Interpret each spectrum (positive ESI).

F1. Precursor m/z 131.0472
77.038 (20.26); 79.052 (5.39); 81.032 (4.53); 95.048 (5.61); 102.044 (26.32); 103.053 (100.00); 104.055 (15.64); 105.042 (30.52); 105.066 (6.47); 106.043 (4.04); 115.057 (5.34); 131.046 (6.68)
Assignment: The ion is C9H7O+. Confidence 1.00. Elutes at 3.8 min.
Fragment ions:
- m/z 77.038 C6H5+ (loss of C3H2O)
- m/z 81.032 C5H5O+ (loss of C4H2)
- m/z 103.053 C8H7+ (loss of CO)
- m/z 131.046 C9H7O+ precursor

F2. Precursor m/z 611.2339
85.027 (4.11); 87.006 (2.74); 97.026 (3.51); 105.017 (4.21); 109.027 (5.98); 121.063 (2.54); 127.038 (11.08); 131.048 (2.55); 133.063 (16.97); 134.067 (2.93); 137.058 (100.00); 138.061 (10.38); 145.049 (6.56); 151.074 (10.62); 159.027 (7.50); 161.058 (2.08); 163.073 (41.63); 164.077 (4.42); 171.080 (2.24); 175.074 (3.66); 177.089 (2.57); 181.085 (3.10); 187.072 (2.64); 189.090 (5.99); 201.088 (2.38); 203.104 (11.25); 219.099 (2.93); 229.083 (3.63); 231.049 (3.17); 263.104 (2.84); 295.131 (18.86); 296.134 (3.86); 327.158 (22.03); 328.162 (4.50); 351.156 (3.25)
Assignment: C29H39O14+; most likely C29H38O14 as [M+H]+. No structure assigned. Class: Lignan glycosides. Confidence 0.94. Elutes at 3.9 min.
Fragment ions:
- m/z 85.027 C4H5O2+
- m/z 105.017 C3H5O4+
- m/z 109.027 C6H5O2+
- m/z 127.038 C6H7O3+
- m/z 133.063 C9H9O+
- m/z 137.058 C8H9O2+
- m/z 145.049 C6H9O4+
- m/z 151.074 C9H11O2+
- m/z 159.027 C6H7O5+
- m/z 163.073 C10H11O2+
- m/z 189.090 C12H13O2+
- m/z 203.104 C13H15O2+
- m/z 295.131 C19H19O3+
Possible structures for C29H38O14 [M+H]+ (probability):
- COc1cc(CC(CO)C(COC2OC(COC(=O)CC(=O)O)C(O)C(O)C2O)Cc2ccc(O)c(OC)c2)ccc1O (in silico) (18%)
- something else (82%)

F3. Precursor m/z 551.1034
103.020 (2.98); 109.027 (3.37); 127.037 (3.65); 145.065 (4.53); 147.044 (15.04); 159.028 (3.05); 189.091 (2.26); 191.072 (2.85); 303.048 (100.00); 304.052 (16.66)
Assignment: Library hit: Quercetin 3-O-malonylglucoside; C24H22O15; [M+H]+; C1(Oc2c(-c3ccc(O)c(O)c3)oc3cc(O)cc(O)c3c2=O)OC(COC(=O)CC(=O)O)C(O)C(O)C1O. Isomers are not excluded. Belongs to Flavonoids. Elutes at 3.9 min.
Fragment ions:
- m/z 109.027 C6H5O2+
- m/z 127.037 C6H7O3+
- m/z 159.028 C6H7O5+
- m/z 303.048 C15H11O7+

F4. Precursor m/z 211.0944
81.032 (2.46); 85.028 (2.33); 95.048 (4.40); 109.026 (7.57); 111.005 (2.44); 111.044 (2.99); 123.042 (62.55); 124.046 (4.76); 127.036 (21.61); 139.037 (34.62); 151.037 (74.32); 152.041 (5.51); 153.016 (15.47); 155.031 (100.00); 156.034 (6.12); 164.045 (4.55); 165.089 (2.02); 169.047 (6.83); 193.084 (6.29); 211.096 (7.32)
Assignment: The ion is C11H15O4+. Class: Organooxygen compounds. Confidence 1.00. Elutes at 4.2 min.
Fragment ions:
- m/z 95.048 C6H7O+ (loss of C5H8O3)
- m/z 109.026 C6H5O2+ (loss of C5H10O2)
- m/z 123.042 C7H7O2+ (loss of C4H8O2)
- m/z 127.036 C6H7O3+ (loss of C5H8O)
- m/z 139.037 C7H7O3+ (loss of C4H8O)
- m/z 151.037 C8H7O3+ (loss of C3H8O)
- m/z 153.016 C7H5O4+ (loss of C4H10)
- m/z 155.031 C7H7O4+ (loss of C4H8)
- m/z 169.047 C8H9O4+ (loss of C3H6)
- m/z 193.084 C11H13O3+ (loss of H2O)
- m/z 211.096 C11H15O4+ precursor

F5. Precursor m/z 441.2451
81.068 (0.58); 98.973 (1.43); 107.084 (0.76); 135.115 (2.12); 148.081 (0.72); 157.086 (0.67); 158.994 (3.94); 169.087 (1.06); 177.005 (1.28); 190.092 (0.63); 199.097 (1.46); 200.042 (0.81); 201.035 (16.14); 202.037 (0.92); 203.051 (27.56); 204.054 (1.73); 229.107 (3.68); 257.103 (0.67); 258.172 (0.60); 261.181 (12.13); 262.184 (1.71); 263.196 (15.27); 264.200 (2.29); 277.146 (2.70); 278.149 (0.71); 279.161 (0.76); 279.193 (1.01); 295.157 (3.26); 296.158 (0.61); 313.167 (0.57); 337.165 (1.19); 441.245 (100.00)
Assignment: C21H38NaO8+; most likely C21H38O8 as [M+Na]+. No structure assigned. Confidence 0.94. Elutes at 4.2 min.
Fragment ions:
- m/z 261.181 C15H26NaO2+ (loss of C6H12O6)
- m/z 441.245 C21H38NaO8+ precursor

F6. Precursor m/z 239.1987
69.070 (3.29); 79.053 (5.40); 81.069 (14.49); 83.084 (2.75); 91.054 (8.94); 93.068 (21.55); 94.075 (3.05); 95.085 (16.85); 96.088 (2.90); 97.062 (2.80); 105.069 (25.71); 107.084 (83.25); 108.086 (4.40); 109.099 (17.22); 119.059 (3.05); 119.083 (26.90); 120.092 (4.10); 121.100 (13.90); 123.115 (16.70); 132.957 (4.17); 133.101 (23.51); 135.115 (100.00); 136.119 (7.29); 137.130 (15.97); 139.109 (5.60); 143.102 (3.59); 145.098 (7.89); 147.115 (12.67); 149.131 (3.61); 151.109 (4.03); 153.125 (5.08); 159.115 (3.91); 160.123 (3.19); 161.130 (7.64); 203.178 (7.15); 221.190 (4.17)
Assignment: The ion is C15H27O2+. Confidence 1.00. Elutes at 4.2 min.
Fragment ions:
- m/z 79.053 C6H7+ (loss of C9H20O2)
- m/z 81.069 C6H9+ (loss of C9H18O2)
- m/z 91.054 C7H7+ (loss of C8H20O2)
- m/z 93.068 C7H9+ (loss of C8H18O2)
- m/z 95.085 C7H11+ (loss of C8H16O2)
- m/z 105.069 C8H9+ (loss of C7H18O2)
- m/z 107.084 C8H11+ (loss of C7H16O2)
- m/z 109.099 C8H13+ (loss of C7H14O2)
- m/z 119.083 C9H11+ (loss of C6H16O2)
- m/z 121.100 C9H13+ (loss of C6H14O2)
- m/z 123.115 C9H15+ (loss of C6H12O2)
- m/z 135.115 C10H15+ (loss of C5H12O2)
- m/z 137.130 C10H17+ (loss of C5H10O2)
- m/z 139.109 C9H15O+ (loss of C6H12O)
- m/z 151.109 C10H15O+ (loss of C5H12O)
- m/z 153.125 C10H17O+ (loss of C5H10O)
- m/z 161.130 C12H17+ (loss of C3H10O2)
- m/z 203.178 C15H23+ (loss of 2 H2O)
- m/z 221.190 C15H25O+ (loss of H2O)

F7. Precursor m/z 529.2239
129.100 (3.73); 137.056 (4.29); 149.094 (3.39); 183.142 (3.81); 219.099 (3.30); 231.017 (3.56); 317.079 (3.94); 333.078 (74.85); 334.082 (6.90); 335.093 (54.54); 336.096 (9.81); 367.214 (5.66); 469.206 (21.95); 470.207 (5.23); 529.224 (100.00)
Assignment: C23H38NaO12+; most likely C23H38O12 as [M+Na]+. No structure assigned. Confidence 0.92. Elutes at 4.3 min.
Fragment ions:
- m/z 137.056 C6H10NaO2+
- m/z 219.099 C13H15O3+
- m/z 469.206 C23H33O10+ (loss of H5NaO2)
- m/z 529.224 C23H38NaO12+ precursor

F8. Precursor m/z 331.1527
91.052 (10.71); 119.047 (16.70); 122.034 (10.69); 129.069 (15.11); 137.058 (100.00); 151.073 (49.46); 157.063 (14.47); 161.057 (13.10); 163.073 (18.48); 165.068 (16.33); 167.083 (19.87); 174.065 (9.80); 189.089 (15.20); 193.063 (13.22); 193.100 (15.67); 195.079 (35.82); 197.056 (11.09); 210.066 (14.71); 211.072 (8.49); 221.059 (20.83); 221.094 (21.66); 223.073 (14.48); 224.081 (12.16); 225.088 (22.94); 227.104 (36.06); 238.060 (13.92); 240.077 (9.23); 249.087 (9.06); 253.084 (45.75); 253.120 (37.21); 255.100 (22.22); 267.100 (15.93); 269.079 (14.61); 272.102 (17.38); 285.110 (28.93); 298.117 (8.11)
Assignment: The ion is C19H23O5+. Confidence 1.00. Elutes at 4.4 min.
Fragment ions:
- m/z 91.052 C7H7+
- m/z 119.047 C8H7O+
- m/z 129.069 C10H9+
- m/z 137.058 C8H9O2+ (loss of C11H14O3)
- m/z 151.073 C9H11O2+ (loss of C10H12O3)
- m/z 157.063 C11H9O+ (loss of C8H14O4)
- m/z 161.057 C10H9O2+ (loss of C9H14O3)
- m/z 163.073 C10H11O2+ (loss of C9H12O3)
- m/z 165.068 C13H9+ (loss of C6H14O5)
- m/z 167.083 C13H11+ (loss of C6H12O5)
- m/z 189.089 C12H13O2+ (loss of C7H10O3)
- m/z 193.100 C15H13+ (loss of C4H10O5)
- m/z 195.079 C14H11O+ (loss of C5H12O4)
- m/z 197.056 C13H9O2+ (loss of C6H14O3)
- m/z 211.072 C14H11O2+ (loss of C5H12O3)
- m/z 221.094 C16H13O+ (loss of C3H10O4)
- m/z 225.088 C15H13O2+ (loss of C4H10O3)
- m/z 227.104 C15H15O2+ (loss of C4H8O3)
- m/z 249.087 C17H13O2+ (loss of C2H10O3)
- m/z 253.084 C16H13O3+ (loss of C3H10O2)
- m/z 253.120 C17H17O2+ (loss of C2H6O3)
- m/z 255.100 C16H15O3+ (loss of C3H8O2)
- m/z 267.100 C17H15O3+ (loss of C2H8O2)
- m/z 269.079 C16H13O4+ (loss of C3H10O)
- m/z 285.110 C17H17O4+ (loss of C2H6O)

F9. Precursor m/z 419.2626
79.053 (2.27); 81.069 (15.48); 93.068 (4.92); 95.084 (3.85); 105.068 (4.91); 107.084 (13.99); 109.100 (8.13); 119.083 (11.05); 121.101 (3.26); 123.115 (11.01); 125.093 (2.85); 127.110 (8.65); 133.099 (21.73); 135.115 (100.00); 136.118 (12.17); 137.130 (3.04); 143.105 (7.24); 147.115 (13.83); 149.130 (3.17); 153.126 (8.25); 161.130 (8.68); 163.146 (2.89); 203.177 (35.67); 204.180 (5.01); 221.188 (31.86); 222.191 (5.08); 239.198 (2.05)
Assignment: C21H39O8+; most likely C21H38O8 as [M+H]+. No structure assigned. Confidence 0.95. Elutes at 4.4 min.
Fragment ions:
- m/z 81.069 C6H9+
- m/z 93.068 C7H9+
- m/z 105.068 C8H9+
- m/z 107.084 C8H11+
- m/z 109.100 C8H13+
- m/z 119.083 C9H11+
- m/z 123.115 C9H15+
- m/z 127.110 C8H15O+
- m/z 133.099 C10H13+
- m/z 135.115 C10H15+
- m/z 143.105 C8H15O2+
- m/z 147.115 C11H15+
- m/z 153.126 C10H17O+
- m/z 161.130 C12H17+
- m/z 203.177 C15H23+
- m/z 221.188 C15H25O+ (loss of C6H14O7)

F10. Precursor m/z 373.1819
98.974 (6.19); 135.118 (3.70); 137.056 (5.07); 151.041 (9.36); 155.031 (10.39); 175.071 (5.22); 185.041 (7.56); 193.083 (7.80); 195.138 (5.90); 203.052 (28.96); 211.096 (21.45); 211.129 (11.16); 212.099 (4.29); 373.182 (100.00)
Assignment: C16H30NaO8+; most likely C16H30O8 as [M+Na]+. No structure assigned. Confidence 0.93. Elutes at 4.7 min.
Fragment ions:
- m/z 211.129 C10H20NaO3+ (loss of C6H10O5)
- m/z 373.182 C16H30NaO8+ precursor

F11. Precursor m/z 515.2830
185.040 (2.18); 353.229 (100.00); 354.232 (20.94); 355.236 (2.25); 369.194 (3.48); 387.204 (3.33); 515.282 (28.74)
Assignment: C24H44NaO10+; most likely C24H44O10 as [M+Na]+. No structure assigned. Confidence 0.95. Elutes at 4.7 min.

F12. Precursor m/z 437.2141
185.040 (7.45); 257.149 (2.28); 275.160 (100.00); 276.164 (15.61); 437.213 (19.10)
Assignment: C21H34NaO8+; most likely C21H34O8 as [M+Na]+. No structure assigned. Confidence 0.97. Elutes at 4.9 min.
Fragment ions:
- m/z 185.040 C6H10NaO5+
- m/z 275.160 C15H24NaO3+ (loss of C6H10O5)
- m/z 437.213 C21H34NaO8+ precursor

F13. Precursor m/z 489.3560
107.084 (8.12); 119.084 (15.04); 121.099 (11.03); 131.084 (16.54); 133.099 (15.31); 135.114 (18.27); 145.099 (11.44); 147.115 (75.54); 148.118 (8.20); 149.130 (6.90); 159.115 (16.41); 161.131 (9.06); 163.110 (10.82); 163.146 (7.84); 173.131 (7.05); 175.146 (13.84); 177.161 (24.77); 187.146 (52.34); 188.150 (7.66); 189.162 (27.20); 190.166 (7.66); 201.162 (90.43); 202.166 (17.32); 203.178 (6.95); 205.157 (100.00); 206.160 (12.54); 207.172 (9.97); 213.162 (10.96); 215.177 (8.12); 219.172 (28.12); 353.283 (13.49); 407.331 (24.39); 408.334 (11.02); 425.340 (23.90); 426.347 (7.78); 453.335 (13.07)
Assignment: [M+H]+, C30H48O5, CC1CCC2(C(=O)O)CCC3(C)C(=CCC4C5(C)CC(O)C(O)C(C)(C)C5CCC43C)C2C1(C)O, euscaphic acid [level 2] The isomer arjunic acid (CC1(C)CCC2(C(=O)O)CCC3(C)C(=CCC4C5(C)CC(O)C(O)C(C)(C)C5CCC43C)C2C1O) fits about as well. Belongs to Lipids and lipid-like molecules > Prenol lipids. Elutes at 5.0 min.
Fragment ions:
- m/z 107.084 C8H11+
- m/z 119.084 C9H11+
- m/z 121.099 C9H13+
- m/z 131.084 C10H11+
- m/z 133.099 C10H13+
- m/z 135.114 C10H15+
- m/z 145.099 C11H13+
- m/z 147.115 C11H15+
- m/z 149.130 C11H17+
- m/z 159.115 C12H15+
- m/z 161.131 C12H17+
- m/z 163.110 C11H15O+
- m/z 173.131 C13H17+
- m/z 175.146 C13H19+
- m/z 177.161 C13H21+
- m/z 187.146 C14H19+
- m/z 189.162 C14H21+
- m/z 201.162 C15H21+
- m/z 205.157 C14H21O+
- m/z 207.172 C14H23O+
- m/z 213.162 C16H21+
- m/z 219.172 C15H23O+
- m/z 425.340 C29H45O2+ (loss of CH2O2 + H2O)

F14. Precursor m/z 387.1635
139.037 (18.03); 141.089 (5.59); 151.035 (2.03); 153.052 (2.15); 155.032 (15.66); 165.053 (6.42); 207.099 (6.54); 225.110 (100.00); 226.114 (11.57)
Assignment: C18H27O9+; most likely C18H26O9 as [M+H]+. No structure assigned. Class: Organooxygen compounds. Confidence 0.98. Elutes at 5.1 min.
Fragment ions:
- m/z 139.037 C7H7O3+
- m/z 141.089 C8H13O2+
- m/z 155.032 C7H7O4+
- m/z 165.053 C9H9O3+
- m/z 207.099 C12H15O3+ (loss of C6H12O6)
- m/z 225.110 C12H17O4+ (loss of C6H10O5)

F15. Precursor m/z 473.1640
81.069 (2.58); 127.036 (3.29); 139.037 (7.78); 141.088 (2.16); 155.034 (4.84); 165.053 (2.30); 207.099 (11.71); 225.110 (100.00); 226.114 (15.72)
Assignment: The ion is C21H29O12+. Class: Organooxygen compounds. Confidence 0.98. Elutes at 5.3 min.
Fragment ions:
- m/z 139.037 C7H7O3+
- m/z 207.099 C12H15O3+
- m/z 225.110 C12H17O4+

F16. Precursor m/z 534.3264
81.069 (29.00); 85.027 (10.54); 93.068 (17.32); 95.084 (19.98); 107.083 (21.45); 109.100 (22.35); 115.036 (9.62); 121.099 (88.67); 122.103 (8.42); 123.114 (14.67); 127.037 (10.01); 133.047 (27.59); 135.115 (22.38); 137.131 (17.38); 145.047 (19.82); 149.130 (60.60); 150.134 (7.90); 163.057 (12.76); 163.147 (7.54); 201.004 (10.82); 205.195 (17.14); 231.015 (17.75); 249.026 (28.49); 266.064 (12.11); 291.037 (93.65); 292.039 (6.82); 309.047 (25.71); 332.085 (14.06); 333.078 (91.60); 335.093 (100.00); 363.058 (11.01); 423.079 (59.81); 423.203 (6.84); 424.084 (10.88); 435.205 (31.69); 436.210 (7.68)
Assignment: The ion is C26H48NO10+. Confidence 0.98. Elutes at 5.7 min.
Fragment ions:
- m/z 81.069 C6H9+
- m/z 85.027 C4H5O2+
- m/z 93.068 C7H9+
- m/z 95.084 C7H11+
- m/z 107.083 C8H11+
- m/z 109.100 C8H13+
- m/z 115.036 C5H7O3+
- m/z 121.099 C9H13+
- m/z 123.114 C9H15+
- m/z 127.037 C6H7O3+
- m/z 133.047 C5H9O4+
- m/z 135.115 C10H15+
- m/z 137.131 C10H17+
- m/z 145.047 C6H9O4+
- m/z 149.130 C11H17+
- m/z 163.057 C6H11O5+
- m/z 163.147 C12H19+
- m/z 266.064 C12H12NO6+
- m/z 335.093 C13H19O10+ (loss of C13H29N)

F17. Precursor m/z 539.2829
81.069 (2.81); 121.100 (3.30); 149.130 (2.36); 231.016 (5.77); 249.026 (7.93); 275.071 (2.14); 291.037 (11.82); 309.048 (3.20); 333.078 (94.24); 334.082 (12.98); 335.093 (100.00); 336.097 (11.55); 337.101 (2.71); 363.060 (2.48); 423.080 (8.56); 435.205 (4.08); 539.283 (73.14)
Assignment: C26H44NaO10+; most likely C26H44O10 as [M+Na]+. No structure assigned. Class: Prenol lipids. Confidence 0.96. Elutes at 5.7 min.
Possible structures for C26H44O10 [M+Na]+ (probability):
- CC1CCC(C(C)(C)OC2OC(COC3OCC(O)C(O)C3O)C(O)C(O)C2O)CC2=C1CCC2C (18%)
- C=CC(C)(CCC=C(C)CCC=C(C)C)OC1OC(COC2OCC(O)C(O)C2O)C(O)C(O)C1O (in silico) (17%)
- something else (65%)

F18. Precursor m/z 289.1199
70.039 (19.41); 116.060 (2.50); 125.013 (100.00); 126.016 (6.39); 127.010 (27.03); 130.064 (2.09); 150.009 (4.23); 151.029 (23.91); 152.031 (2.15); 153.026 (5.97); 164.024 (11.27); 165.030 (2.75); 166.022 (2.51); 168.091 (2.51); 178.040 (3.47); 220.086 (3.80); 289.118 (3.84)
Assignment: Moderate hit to Myclobutanil, CCCCC(C#N)(Cn1cncn1)c1ccc(Cl)cc1; C15H17ClN4 as [M+H]+. The formula is firmer than the structure. Belongs to Benzenoids > Benzene and substituted derivatives. Elutes at 6.1 min.
Fragment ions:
- m/z 125.013 C7H6Cl+ (loss of C8H12N4)
- m/z 130.064 C9H8N+ (loss of C6H10ClN3)
- m/z 150.009 C8H5ClN+ (loss of C7H13N3)
- m/z 164.024 C9H7ClN+ (loss of C6H11N3)
- m/z 178.040 C10H9ClN+ (loss of C5H9N3)
- m/z 289.118 C15H18ClN4+ precursor

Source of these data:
Source given for the study: food metagenome
Acquired on: maXis
Preparation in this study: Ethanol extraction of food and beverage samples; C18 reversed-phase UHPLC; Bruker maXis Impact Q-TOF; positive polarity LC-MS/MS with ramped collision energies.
Material: food and beverage
Method: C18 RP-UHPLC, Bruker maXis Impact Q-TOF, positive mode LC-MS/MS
Extract: ethanol
Project: Global Foodomics dataset 3500
Tags: food
